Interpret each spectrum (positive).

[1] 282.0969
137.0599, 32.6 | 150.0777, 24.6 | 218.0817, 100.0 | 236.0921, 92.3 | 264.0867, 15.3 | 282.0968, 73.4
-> C13H16NO6+; most likely C13H15NO6 as [M+H]+. No structure assigned. It comes off at 174 s.
Annotated peaks: 137.0599 C8H9O2+ loss of C5H7NO4; 218.0817 C12H12NO3+ loss of CH2O2 + H2O; 236.0921 C12H14NO4+ loss of CH2O2; 264.0867 C13H14NO5+ loss of H2O; 282.0968 C13H16NO6+ precursor
Ranked candidates for C13H15NO6 [M+H]+: O=C(O)CCC(=NCCc1ccc(O)c(O)c1)C(=O)O (in silico): 0.09; O=C(O)C(Cc1ccc(O)c(O)c1)N1CC(O)CC1=O: 0.08; O=C(CCC(=O)C(=O)O)NCCc1ccc(O)c(O)c1 (in silico): 0.04; C=CC1=C(C=CO)C(=O)N(C(CCC(=O)O)C(=O)O)C1: 0.03; not listed: 0.76

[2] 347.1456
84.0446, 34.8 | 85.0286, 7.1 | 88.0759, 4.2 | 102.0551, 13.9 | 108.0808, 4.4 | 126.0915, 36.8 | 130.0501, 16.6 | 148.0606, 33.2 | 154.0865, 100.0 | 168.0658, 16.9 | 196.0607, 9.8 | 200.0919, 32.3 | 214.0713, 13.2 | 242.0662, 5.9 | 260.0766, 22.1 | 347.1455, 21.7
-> C14H23N2O8+; most likely C14H22N2O8 as [M+H]+. No structure assigned. It comes off at 176 s.
Annotated peaks: 84.0446 C4H6NO+; 85.0286 C4H5O2+; 88.0759 C4H10NO+; 102.0551 C4H8NO2+; 108.0808 C7H10N+; 126.0915 C7H12NO+; 130.0501 C5H8NO3+; 148.0606 C5H10NO4+ loss of C9H13NO4; 154.0865 C8H12NO2+ loss of C6H11NO6; 168.0658 C8H10NO3+ loss of C6H13NO5; 196.0607 C9H10NO4+ loss of C5H13NO4; 200.0919 C9H14NO4+ loss of C5H9NO4; 214.0713 C9H12NO5+ loss of C5H11NO3; 242.0662 C10H12NO6+ loss of C4H11NO2; 260.0766 C10H14NO7+ loss of C4H9NO; 347.1455 C14H23N2O8+ precursor
Ranked candidates for C14H22N2O8 [M+H]+: CC(=O)C(C)NC(CCC(=O)NC(CCC(=O)O)C(=O)O)C(=O)O (in silico): 0.17; not listed: 0.83

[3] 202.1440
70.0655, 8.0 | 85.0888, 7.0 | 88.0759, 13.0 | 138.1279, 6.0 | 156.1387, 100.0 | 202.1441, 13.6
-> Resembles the [M+H]+ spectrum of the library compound (CC(C)CC(NCC(O)C(O)CO)C(=O)O, m/z 236.1492); the precursor differs by -H2O2. 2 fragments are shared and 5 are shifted. So [M+H]+ of C10H19NO3. Most simply H2O2 fewer, position undetermined. Treat the relationship as a lead only. It comes off at 179 s.
Annotated peaks: 70.0655 C4H8N+ loss of C6H12O3; 138.1279 C9H16N+ loss of CH2O2 + H2O; 156.1387 C9H18NO+ loss of CH2O2; 202.1441 C10H20NO3+ precursor

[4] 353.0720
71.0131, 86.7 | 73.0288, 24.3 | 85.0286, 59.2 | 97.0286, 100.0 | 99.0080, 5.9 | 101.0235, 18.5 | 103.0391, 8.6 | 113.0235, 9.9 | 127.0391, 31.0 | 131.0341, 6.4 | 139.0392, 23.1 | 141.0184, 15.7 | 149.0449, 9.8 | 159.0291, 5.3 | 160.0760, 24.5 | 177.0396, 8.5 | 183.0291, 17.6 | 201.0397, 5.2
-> Ion formula C12H17O12+; adduct and structure open. It comes off at 239 s.
Annotated peaks: 71.0131 C3H3O2+; 73.0288 C3H5O2+; 85.0286 C4H5O2+; 97.0286 C5H5O2+; 99.0080 C4H3O3+; 101.0235 C4H5O3+; 103.0391 C4H7O3+; 113.0235 C5H5O3+; 127.0391 C6H7O3+; 131.0341 C5H7O4+; 139.0392 C7H7O3+; 141.0184 C6H5O4+; 149.0449 C5H9O5+; 159.0291 C6H7O5+ loss of C6H10O7; 177.0396 C6H9O6+ loss of C6H8O6; 183.0291 C8H7O5+ loss of C4H10O7; 201.0397 C8H9O6+ loss of C4H8O6

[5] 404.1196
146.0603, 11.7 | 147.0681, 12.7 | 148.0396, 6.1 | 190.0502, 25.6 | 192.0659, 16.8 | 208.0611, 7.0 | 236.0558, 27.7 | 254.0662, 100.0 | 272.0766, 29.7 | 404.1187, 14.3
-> Ion formula probably C16H22NO11+. It comes off at 190 s.
Annotated peaks: 146.0603 C9H8NO+; 147.0681 C9H9NO+•; 148.0396 C8H6NO2+; 190.0502 C10H8NO3+; 192.0659 C10H10NO3+; 208.0611 C10H10NO4+ loss of C6H12O7; 236.0558 C11H10NO5+ loss of C5H12O6; 254.0662 C11H12NO6+ loss of C5H10O5; 272.0766 C11H14NO7+ loss of C5H8O4; 404.1187 C16H22NO11+ precursor

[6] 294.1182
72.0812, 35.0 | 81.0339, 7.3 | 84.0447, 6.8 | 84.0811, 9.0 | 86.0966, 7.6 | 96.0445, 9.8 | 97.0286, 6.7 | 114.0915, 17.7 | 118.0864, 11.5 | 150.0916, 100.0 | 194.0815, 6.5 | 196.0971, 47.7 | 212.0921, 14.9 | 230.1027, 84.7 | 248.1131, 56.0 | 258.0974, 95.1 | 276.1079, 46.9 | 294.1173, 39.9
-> C11H20NO8+; most likely C11H19NO8 as [M+H]+. No structure assigned. It comes off at 187 s.
Annotated peaks: 72.0812 C4H10N+; 81.0339 C5H5O+; 84.0447 C4H6NO+; 84.0811 C5H10N+; 86.0966 C5H12N+; 96.0445 C5H6NO+ loss of C6H14O7; 97.0286 C5H5O2+ loss of C6H15NO6; 114.0915 C6H12NO+ loss of C5H8O7; 118.0864 C5H12NO2+ loss of C6H8O6; 150.0916 C9H12NO+ loss of C2H8O7; 194.0815 C10H12NO3+ loss of CH8O5; 196.0971 C10H14NO3+ loss of CH6O5; 212.0921 C10H14NO4+ loss of CH6O4; 230.1027 C10H16NO5+ loss of CH2O2 + H2O; 248.1131 C10H18NO6+ loss of CH2O2; 258.0974 C11H16NO6+ loss of 2 H2O; 276.1079 C11H18NO7+ loss of H2O; 294.1173 C11H20NO8+ precursor
Ranked candidates for C11H19NO8 [M+H]+: CC(C)C(NC(=O)C1OC(O)C(O)C(O)C1O)C(=O)O (in silico): 0.17; CC(C)C(NC(=O)C(O)C(O)C(O)C(O)C=O)C(=O)O (in silico): 0.03; not listed: 0.80

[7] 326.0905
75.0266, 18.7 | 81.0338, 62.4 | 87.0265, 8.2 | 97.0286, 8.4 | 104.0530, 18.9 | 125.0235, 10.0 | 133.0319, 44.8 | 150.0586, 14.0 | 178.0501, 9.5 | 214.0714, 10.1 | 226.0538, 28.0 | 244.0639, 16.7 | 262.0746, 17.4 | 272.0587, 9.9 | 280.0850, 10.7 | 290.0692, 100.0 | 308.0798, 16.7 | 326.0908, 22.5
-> C11H20NO8S+; most likely C11H19NO8S as [M+H]+. No structure assigned. It comes off at 250 s.
Annotated peaks: 75.0266 C3H7S+; 81.0338 C5H5O+; 87.0265 C4H7S+; 97.0286 C5H5O2+; 104.0530 C4H10NS+; 125.0235 C6H5O3+; 133.0319 C5H9O2S+ loss of C6H11NO6; 150.0586 C5H12NO2S+ loss of C6H8O6; 178.0501 C9H8NO3+ loss of C2H12O5S; 214.0714 C9H12NO5+ loss of C2H8O3S; 226.0538 C10H12NO3S+ loss of CH8O5; 244.0639 C10H14NO4S+ loss of CH6O4; 262.0746 C10H16NO5S+ loss of CH2O2 + H2O; 272.0587 C11H14NO5S+ loss of 3 H2O; 280.0850 C10H18NO6S+ loss of CH2O2; 290.0692 C11H16NO6S+ loss of 2 H2O; 308.0798 C11H18NO7S+ loss of H2O; 326.0908 C11H20NO8S+ precursor
Ranked candidates for C11H19NO8S [M+H]+: CSCCC(NC(=O)C1OC(O)C(O)C(O)C1O)C(=O)O (in silico): 0.17; not listed: 0.83

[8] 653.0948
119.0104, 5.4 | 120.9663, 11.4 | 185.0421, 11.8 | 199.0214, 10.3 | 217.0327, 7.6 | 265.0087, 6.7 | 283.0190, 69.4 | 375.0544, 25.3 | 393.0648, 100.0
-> No confident match or formula. It comes off at 252 s.

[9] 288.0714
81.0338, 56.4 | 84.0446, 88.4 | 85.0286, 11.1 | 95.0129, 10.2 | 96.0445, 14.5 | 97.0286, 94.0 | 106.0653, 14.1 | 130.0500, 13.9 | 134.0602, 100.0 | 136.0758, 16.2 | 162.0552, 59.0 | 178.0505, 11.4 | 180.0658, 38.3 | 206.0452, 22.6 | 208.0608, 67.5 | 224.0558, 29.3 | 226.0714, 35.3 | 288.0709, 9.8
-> Level 4: C11H14NO8+. It comes off at 174 s.
Annotated peaks: 81.0338 C5H5O+; 84.0446 C4H6NO+; 85.0286 C4H5O2+; 95.0129 C5H3O2+ loss of C6H11NO6; 96.0445 C5H6NO+ loss of C6H8O7; 97.0286 C5H5O2+ loss of C6H9NO6; 106.0653 C7H8N+ loss of C4H6O8; 130.0500 C5H8NO3+ loss of C6H6O5; 134.0602 C8H8NO+ loss of C3H6O7; 136.0758 C8H10NO+ loss of C3H4O7; 162.0552 C9H8NO2+ loss of C2H6O6; 178.0505 C9H8NO3+ loss of C2H6O5; 180.0658 C9H10NO3+ loss of C2H4O5; 206.0452 C10H8NO4+ loss of CH6O4; 208.0608 C10H10NO4+ loss of CH4O4; 224.0558 C10H10NO5+ loss of CH2O2 + H2O; 226.0714 C10H12NO5+ loss of CH2O3; 288.0709 C11H14NO8+ precursor

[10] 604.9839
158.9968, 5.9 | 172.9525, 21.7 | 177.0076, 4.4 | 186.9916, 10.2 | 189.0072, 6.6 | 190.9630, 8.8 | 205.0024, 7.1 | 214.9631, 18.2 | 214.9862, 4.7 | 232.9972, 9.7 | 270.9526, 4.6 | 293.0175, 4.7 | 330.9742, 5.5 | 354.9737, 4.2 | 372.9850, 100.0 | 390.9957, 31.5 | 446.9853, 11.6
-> Unknown. It comes off at 235 s.

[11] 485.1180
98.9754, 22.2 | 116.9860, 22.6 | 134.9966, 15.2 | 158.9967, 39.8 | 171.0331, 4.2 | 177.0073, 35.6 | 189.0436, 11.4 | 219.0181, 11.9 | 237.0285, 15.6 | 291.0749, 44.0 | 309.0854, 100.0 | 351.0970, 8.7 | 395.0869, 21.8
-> Unassigned. It comes off at 172 s.

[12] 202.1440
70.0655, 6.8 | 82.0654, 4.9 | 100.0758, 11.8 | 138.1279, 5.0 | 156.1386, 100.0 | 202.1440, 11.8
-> C10H20NO3+; most likely C10H19NO3 as [M+H]+. No structure assigned. Class: Carboxylic acids and derivatives. It comes off at 242 s.
Annotated peaks: 70.0655 C4H8N+ loss of C6H12O3; 82.0654 C5H8N+ loss of C5H12O3; 100.0758 C5H10NO+ loss of C5H10O2; 138.1279 C9H16N+ loss of CH2O2 + H2O; 156.1386 C9H18NO+ loss of CH2O2; 202.1440 C10H20NO3+ precursor
Ranked candidates for C10H19NO3 [M+H]+: CC(=O)C(C)NC(CC(C)C)C(=O)O (in silico): 0.08; CCC(C)C(NC(C)C(C)=O)C(=O)O (in silico): 0.07; not listed: 0.85

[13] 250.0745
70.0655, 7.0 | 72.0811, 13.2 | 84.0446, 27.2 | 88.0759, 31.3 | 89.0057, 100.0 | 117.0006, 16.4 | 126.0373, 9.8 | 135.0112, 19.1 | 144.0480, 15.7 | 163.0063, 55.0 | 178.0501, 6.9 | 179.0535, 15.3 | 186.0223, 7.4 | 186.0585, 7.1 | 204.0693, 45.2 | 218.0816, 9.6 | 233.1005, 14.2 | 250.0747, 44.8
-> C9H16NO5S+; most likely C9H15NO5S as [M+H]+. No structure assigned. It comes off at 198 s.
Annotated peaks: 70.0655 C4H8N+ loss of C5H8O5S; 72.0811 C4H10N+ loss of C5H6O5S; 84.0446 C4H6NO+ loss of C5H10O4S; 88.0759 C4H10NO+ loss of C5H6O4S; 89.0057 C3H5OS+ loss of C6H11NO4; 117.0006 C4H5O2S+ loss of C5H11NO3; 126.0373 C6H8NS+ loss of C3H8O5; 135.0112 C4H7O3S+ loss of C5H9NO2; 144.0480 C6H10NOS+ loss of C3H6O4; 163.0063 C5H7O4S+ loss of C4H9NO; 178.0501 C9H8NO3+ loss of H8O2S; 186.0223 C7H8NO3S+ loss of C2H8O2; 186.0585 C8H12NO2S+ loss of CH2O2 + H2O; 204.0693 C8H14NO3S+ loss of CH2O2; 250.0747 C9H16NO5S+ precursor

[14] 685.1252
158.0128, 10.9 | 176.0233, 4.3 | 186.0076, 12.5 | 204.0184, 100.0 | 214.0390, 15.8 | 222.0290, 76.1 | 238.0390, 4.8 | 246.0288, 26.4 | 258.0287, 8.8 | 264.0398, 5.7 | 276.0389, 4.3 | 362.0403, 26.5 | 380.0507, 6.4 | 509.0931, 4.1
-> Not annotated. It comes off at 167 s.

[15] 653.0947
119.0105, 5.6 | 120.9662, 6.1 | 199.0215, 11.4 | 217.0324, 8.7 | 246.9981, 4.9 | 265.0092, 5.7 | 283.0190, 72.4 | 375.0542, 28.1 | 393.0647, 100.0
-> Unknown. It comes off at 243 s.

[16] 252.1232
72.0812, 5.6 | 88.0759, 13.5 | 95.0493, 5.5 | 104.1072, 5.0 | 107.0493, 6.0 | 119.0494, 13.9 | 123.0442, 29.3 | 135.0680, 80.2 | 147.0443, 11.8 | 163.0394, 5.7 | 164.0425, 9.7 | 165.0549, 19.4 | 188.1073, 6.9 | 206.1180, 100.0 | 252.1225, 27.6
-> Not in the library, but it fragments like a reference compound (CC(CO)NC(Cc1ccc(O)cc1)C(=O)O) offset by +12.0000 = +C. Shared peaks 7, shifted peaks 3. Ion C13H18NO4+, neutral C13H17NO4. The link is tentative. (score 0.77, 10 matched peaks). It comes off at 183 s.
Annotated peaks: 88.0759 C4H10NO+ loss of C9H8O3; 119.0494 C8H7O+ loss of C5H11NO3; 123.0442 C7H7O2+ loss of C6H11NO2; 135.0680 C8H9NO+•; 147.0443 C9H7O2+ loss of C4H11NO2; 165.0549 C9H9O3+ loss of C4H9NO; 188.1073 C12H14NO+ loss of CH2O2 + H2O; 206.1180 C12H16NO2+ loss of CH2O2; 252.1225 C13H18NO4+ precursor

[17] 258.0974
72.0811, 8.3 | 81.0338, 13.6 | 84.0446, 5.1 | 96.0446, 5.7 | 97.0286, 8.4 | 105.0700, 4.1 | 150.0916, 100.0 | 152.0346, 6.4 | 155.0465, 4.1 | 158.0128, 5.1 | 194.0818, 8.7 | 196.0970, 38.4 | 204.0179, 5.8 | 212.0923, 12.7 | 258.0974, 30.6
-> Ion formula C11H16NO6+; adduct and structure open. May be an in-source fragment. It comes off at 177 s.
Annotated peaks: 72.0811 C4H10N+ loss of C7H6O6; 81.0338 C5H5O+ loss of C6H11NO5; 84.0446 C4H6NO+ loss of C7H10O5; 96.0446 C5H6NO+ loss of C6H10O5; 97.0286 C5H5O2+ loss of C6H11NO4; 105.0700 C8H9+ loss of C3H7NO6; 150.0916 C9H12NO+ loss of C2H4O5; 152.0346 C7H6NO3+ loss of C4H10O3; 194.0818 C10H12NO3+ loss of CH2O2 + H2O; 196.0970 C10H14NO3+ loss of CH2O3; 212.0923 C10H14NO4+ loss of CH2O2; 258.0974 C11H16NO6+ precursor

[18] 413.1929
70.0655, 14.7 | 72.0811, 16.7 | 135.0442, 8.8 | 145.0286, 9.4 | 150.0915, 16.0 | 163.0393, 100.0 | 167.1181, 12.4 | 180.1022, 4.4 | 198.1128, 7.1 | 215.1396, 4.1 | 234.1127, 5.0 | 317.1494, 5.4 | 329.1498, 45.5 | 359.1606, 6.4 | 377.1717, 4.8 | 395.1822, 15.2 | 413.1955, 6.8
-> C19H29N2O8+; most likely C19H28N2O8 as [M+H]+. No structure assigned. It comes off at 216 s.
Annotated peaks: 70.0655 C4H8N+; 72.0811 C4H10N+; 135.0442 C8H7O2+; 145.0286 C9H5O2+; 150.0915 C9H12NO+; 163.0393 C9H7O3+; 167.1181 C9H15N2O+; 180.1022 C10H14NO2+; 198.1128 C10H16NO3+; 215.1396 C10H19N2O3+ loss of C9H10O5; 234.1127 C13H16NO3+ loss of C6H13NO5; 317.1494 C17H21N2O4+ loss of C2H8O4; 329.1498 C18H21N2O4+ loss of CH8O4; 359.1606 C19H23N2O5+ loss of 3 H2O; 377.1717 C19H25N2O6+ loss of 2 H2O; 395.1822 C19H27N2O7+ loss of H2O; 413.1955 C19H29N2O8+ precursor
Ranked candidates for C19H28N2O8 [M+H]+: O=C(C=Cc1ccc(O)c(O)c1)NCCCCNCC(=O)C(O)C(O)C(O)CO (in silico): 0.17; not listed: 0.83

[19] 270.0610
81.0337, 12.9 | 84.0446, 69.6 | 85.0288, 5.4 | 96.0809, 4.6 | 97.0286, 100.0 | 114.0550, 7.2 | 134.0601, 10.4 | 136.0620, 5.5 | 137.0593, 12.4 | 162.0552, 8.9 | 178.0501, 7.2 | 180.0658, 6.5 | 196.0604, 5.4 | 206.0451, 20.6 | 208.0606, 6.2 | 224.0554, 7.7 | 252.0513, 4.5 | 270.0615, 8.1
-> Ion formula C11H12NO7+; adduct and structure open. It comes off at 168 s.
Annotated peaks: 81.0337 C5H5O+ loss of C6H7NO6; 84.0446 C4H6NO+ loss of C7H6O6; 85.0288 C4H5O2+ loss of C7H7NO5; 97.0286 C5H5O2+ loss of C6H7NO5; 114.0550 C5H8NO2+ loss of C6H4O5; 134.0601 C8H8NO+ loss of C3H4O6; 137.0593 C8H9O2+ loss of C3H3NO5; 162.0552 C9H8NO2+ loss of C2H4O5; 178.0501 C9H8NO3+ loss of C2H4O4; 180.0658 C9H10NO3+ loss of C2H2O4; 196.0604 C9H10NO4+ loss of C2H2O3; 206.0451 C10H8NO4+ loss of CH2O2 + H2O; 208.0606 C10H10NO4+ loss of CH2O3; 224.0554 C10H10NO5+ loss of CH2O2; 252.0513 C11H10NO6+ loss of H2O; 270.0615 C11H12NO7+ precursor

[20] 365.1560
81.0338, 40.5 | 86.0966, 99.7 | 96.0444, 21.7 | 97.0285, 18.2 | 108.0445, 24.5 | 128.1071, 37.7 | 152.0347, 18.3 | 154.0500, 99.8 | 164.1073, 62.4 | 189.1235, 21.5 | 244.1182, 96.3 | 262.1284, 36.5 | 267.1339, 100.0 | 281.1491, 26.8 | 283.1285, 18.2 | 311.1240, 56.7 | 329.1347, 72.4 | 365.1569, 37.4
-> C14H25N2O9+; most likely C14H24N2O9 as [M+H]+. No structure assigned. It comes off at 262 s.
Annotated peaks: 81.0338 C5H5O+; 86.0966 C5H12N+; 96.0444 C5H6NO+; 97.0285 C5H5O2+; 108.0445 C6H6NO+; 128.1071 C7H14NO+; 152.0347 C7H6NO3+; 154.0500 C7H8NO3+; 164.1073 C10H14NO+; 189.1235 C8H17N2O3+ loss of C6H8O6; 244.1182 C11H18NO5+ loss of C3H7NO4; 262.1284 C11H20NO6+ loss of C3H5NO3; 267.1339 C13H19N2O4+ loss of CH6O5; 283.1285 C13H19N2O5+ loss of CH6O4; 311.1240 C14H19N2O6+ loss of 3 H2O; 329.1347 C14H21N2O7+ loss of 2 H2O; 365.1569 C14H25N2O9+ precursor
Ranked candidates for C14H24N2O9 [M+H]+: CC(C)CC(NC(=O)C1OC(O)C(O)C(O)C1O)C(=O)NCC(=O)O (in silico): 0.15; not listed: 0.85

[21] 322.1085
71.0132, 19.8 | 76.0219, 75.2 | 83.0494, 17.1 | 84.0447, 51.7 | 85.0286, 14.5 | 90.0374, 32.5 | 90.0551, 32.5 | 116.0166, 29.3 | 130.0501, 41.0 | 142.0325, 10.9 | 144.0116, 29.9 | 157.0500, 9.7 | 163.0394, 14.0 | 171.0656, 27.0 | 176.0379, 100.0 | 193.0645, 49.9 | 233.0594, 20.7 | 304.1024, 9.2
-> C11H20N3O6S+; most likely C11H19N3O6S as [M+H]+. No structure assigned. It comes off at 168 s.
Annotated peaks: 71.0132 C3H3O2+; 76.0219 C2H6NS+; 83.0494 C5H7O+; 84.0447 C4H6NO+; 85.0286 C4H5O2+; 90.0374 C3H8NS+; 90.0551 C3H8NO2+; 116.0166 C4H6NOS+; 130.0501 C5H8NO3+ loss of C6H12N2O3S; 142.0325 C6H8NOS+ loss of C5H12N2O5; 144.0116 C5H6NO2S+ loss of C6H14N2O4; 157.0500 C7H9O4+ loss of C4H11N3O2S; 163.0394 C9H7O3+ loss of C2H13N3O3S; 171.0656 C8H11O4+ loss of C3H9N3O2S; 176.0379 C6H10NO3S+ loss of C5H10N2O3; 193.0645 C6H13N2O3S+ loss of C5H7NO3; 233.0594 C8H13N2O4S+ loss of C3H7NO2
Ranked candidates for C11H19N3O6S [M+H]+: COC(=O)CNC(=O)C(CS)NC(=O)CCC(N)C(=O)O: 0.44; not listed: 0.56

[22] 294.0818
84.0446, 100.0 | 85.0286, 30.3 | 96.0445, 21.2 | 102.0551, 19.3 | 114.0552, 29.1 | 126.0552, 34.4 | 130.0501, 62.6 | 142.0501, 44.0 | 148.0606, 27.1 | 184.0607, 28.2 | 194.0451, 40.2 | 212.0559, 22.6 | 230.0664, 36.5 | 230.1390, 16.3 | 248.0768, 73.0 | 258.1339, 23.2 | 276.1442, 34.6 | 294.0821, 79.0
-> Formula only (level 4): ion C10H16NO9+; adduct uncertain. It comes off at 162 s.
Annotated peaks: 84.0446 C4H6NO+; 85.0286 C4H5O2+; 96.0445 C5H6NO+ loss of C5H10O8; 102.0551 C4H8NO2+ loss of C6H8O7; 114.0552 C5H8NO2+ loss of C5H8O7; 126.0552 C6H8NO2+ loss of C4H8O7; 130.0501 C5H8NO3+ loss of C5H8O6; 142.0501 C6H8NO3+ loss of C4H8O6; 148.0606 C5H10NO4+ loss of C5H6O5; 184.0607 C8H10NO4+ loss of C2H6O5; 194.0451 C9H8NO4+ loss of CH8O5; 212.0559 C9H10NO5+ loss of CH6O4; 230.0664 C9H12NO6+ loss of CH2O2 + H2O; 248.0768 C9H14NO7+ loss of CH2O2; 294.0821 C10H16NO9+ precursor

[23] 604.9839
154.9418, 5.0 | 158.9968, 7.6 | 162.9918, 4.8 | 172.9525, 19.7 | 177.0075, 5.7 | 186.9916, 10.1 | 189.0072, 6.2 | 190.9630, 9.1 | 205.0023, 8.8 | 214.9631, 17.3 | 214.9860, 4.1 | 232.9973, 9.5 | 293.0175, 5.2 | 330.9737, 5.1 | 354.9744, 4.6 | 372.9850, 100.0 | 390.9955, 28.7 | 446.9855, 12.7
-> Unassigned. It comes off at 226 s.

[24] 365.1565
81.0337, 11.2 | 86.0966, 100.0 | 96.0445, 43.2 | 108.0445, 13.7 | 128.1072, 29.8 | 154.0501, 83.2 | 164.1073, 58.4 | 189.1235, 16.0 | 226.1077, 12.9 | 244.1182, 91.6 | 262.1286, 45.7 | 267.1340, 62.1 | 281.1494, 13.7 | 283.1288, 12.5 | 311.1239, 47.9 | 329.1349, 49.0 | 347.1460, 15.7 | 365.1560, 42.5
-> C14H25N2O9+; most likely C14H24N2O9 as [M+H]+. No structure assigned. Class: Carboxylic acids and derivatives. It comes off at 216 s.
Annotated peaks: 81.0337 C5H5O+; 86.0966 C5H12N+; 96.0445 C5H6NO+; 108.0445 C6H6NO+; 128.1072 C7H14NO+; 154.0501 C7H8NO3+; 164.1073 C10H14NO+; 189.1235 C8H17N2O3+ loss of C6H8O6; 226.1077 C11H16NO4+ loss of C3H9NO5; 244.1182 C11H18NO5+ loss of C3H7NO4; 262.1286 C11H20NO6+ loss of C3H5NO3; 267.1340 C13H19N2O4+ loss of CH6O5; 283.1288 C13H19N2O5+ loss of CH6O4; 311.1239 C14H19N2O6+ loss of 3 H2O; 329.1349 C14H21N2O7+ loss of 2 H2O; 347.1460 C14H23N2O8+ loss of H2O; 365.1560 C14H25N2O9+ precursor
Ranked candidates for C14H24N2O9 [M+H]+: CC(C)CC(NC(=O)C1OC(O)C(O)C(O)C1O)C(=O)NCC(=O)O (in silico): 0.15; not listed: 0.85

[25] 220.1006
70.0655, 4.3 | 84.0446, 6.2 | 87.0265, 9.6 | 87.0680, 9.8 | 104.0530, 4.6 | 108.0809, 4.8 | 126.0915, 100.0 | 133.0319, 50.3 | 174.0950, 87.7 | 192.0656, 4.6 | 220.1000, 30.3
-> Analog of Methionine (CSCCC(N)C(=O)O); mass difference +70.0419, +C4H6O. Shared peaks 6, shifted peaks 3. Formula C9H17NO3S, [M+H]+. The formula is firmer than the structure. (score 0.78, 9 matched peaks). It comes off at 179 s.
Annotated peaks: 70.0655 C4H8N+ loss of C5H10O3S; 84.0446 C4H6NO+ loss of C5H12O2S; 87.0265 C4H7S+ loss of C5H11NO3; 104.0530 C4H10NS+ loss of C5H8O3; 126.0915 C7H12NO+ loss of C2H6O2S; 133.0319 C5H9O2S+ loss of C4H9NO; 174.0950 C8H16NOS+ loss of CH2O2; 220.1000 C9H18NO3S+ precursor

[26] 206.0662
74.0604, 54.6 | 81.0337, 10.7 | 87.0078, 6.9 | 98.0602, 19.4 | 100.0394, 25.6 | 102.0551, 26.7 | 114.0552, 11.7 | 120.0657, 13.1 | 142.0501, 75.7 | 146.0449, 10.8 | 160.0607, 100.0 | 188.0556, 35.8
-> C7H12NO6+; most likely C7H11NO6 as [M+H]+. No structure assigned. It comes off at 260 s.
Annotated peaks: 74.0604 C3H8NO+ loss of C4H4O5; 81.0337 C5H5O+ loss of C2H7NO5; 87.0078 C3H3O3+ loss of C4H9NO3; 98.0602 C5H8NO+ loss of C2H4O5; 100.0394 C4H6NO2+ loss of C3H6O4; 102.0551 C4H8NO2+ loss of C3H4O4; 114.0552 C5H8NO2+ loss of C2H4O4; 120.0657 C4H10NO3+ loss of C3H2O3; 142.0501 C6H8NO3+ loss of CH2O2 + H2O; 146.0449 C5H8NO4+ loss of C2H4O2; 160.0607 C6H10NO4+ loss of CH2O2; 188.0556 C7H10NO5+ loss of H2O
Ranked candidates for C7H11NO6 [M+H]+: CC(O)C(NC(=O)CC(=O)O)C(=O)O (in silico): 0.19; 2-amino-4-(2-carboxyacetyl)oxybutanoic acid, NC(CCOC(=O)CC(=O)O)C(=O)O: 0.06; not listed: 0.75

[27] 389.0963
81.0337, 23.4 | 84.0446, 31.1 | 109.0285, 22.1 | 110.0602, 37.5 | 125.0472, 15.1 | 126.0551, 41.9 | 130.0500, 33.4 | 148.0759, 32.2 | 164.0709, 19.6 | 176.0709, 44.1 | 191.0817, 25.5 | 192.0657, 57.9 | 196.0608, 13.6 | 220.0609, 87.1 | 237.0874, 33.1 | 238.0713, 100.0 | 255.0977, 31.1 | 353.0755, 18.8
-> C11H22N2O11P+; most likely C11H21N2O11P as [M+H]+. No structure assigned. It comes off at 209 s.
Annotated peaks: 81.0337 C5H5O+; 84.0446 C4H6NO+; 109.0285 C6H5O2+; 110.0602 C6H8NO+; 126.0551 C6H8NO2+; 130.0500 C5H8NO3+; 148.0759 C9H10NO+; 164.0709 C9H10NO2+; 176.0709 C10H10NO2+; 191.0817 C10H11N2O2+ loss of CH11O9P; 192.0657 C10H10NO3+ loss of CH12NO8P; 196.0608 C9H10NO4+ loss of C2H12NO7P; 353.0755 C11H18N2O9P+ loss of 2 H2O
Ranked candidates for C11H21N2O11P [M+H]+: NC(=O)CCC(NCC(=O)C(O)C(O)C(O)COP(=O)(O)O)C(=O)O (in silico): 0.11; NC(=O)CCC(N)C(=O)OCC(=O)C(O)C(O)C(O)COP(=O)(O)O: 0.04; not listed: 0.85

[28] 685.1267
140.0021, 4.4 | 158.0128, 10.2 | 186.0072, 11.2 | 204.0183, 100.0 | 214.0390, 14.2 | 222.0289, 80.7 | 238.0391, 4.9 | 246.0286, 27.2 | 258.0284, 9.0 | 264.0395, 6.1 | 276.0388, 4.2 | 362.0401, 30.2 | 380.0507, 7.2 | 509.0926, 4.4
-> No confident match or formula. It comes off at 169 s.

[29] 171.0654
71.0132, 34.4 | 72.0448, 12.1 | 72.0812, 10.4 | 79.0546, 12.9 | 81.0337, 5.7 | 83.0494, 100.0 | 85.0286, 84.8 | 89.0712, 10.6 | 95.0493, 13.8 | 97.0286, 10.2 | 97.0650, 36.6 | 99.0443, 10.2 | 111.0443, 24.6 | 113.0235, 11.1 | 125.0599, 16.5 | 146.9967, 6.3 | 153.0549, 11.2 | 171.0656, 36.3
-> Ion formula C8H11O4+; adduct and structure open. It comes off at 161 s.
Annotated peaks: 71.0132 C3H3O2+ loss of C5H8O2; 79.0546 C6H7+ loss of C2H4O4; 81.0337 C5H5O+ loss of C3H6O3; 83.0494 C5H7O+ loss of C3H4O3; 85.0286 C4H5O2+ loss of C4H6O2; 95.0493 C6H7O+ loss of C2H4O3; 97.0286 C5H5O2+ loss of C3H6O2; 97.0650 C6H9O+ loss of C2H2O3; 99.0443 C5H7O2+ loss of C3H4O2; 111.0443 C6H7O2+ loss of C2H4O2; 113.0235 C5H5O3+ loss of C3H6O; 125.0599 C7H9O2+ loss of CH2O2; 153.0549 C8H9O3+ loss of H2O; 171.0656 C8H11O4+ precursor

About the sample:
Organism or sample type: Solanum lycopersicum
Mass spectrometer: Q Exactive
Study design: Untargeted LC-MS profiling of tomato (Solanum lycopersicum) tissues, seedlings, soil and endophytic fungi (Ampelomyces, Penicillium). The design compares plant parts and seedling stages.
Extract: methanol-water (1:1)
Method: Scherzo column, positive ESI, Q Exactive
Material: Core
Title: Tomato Endophyte Positive Mode
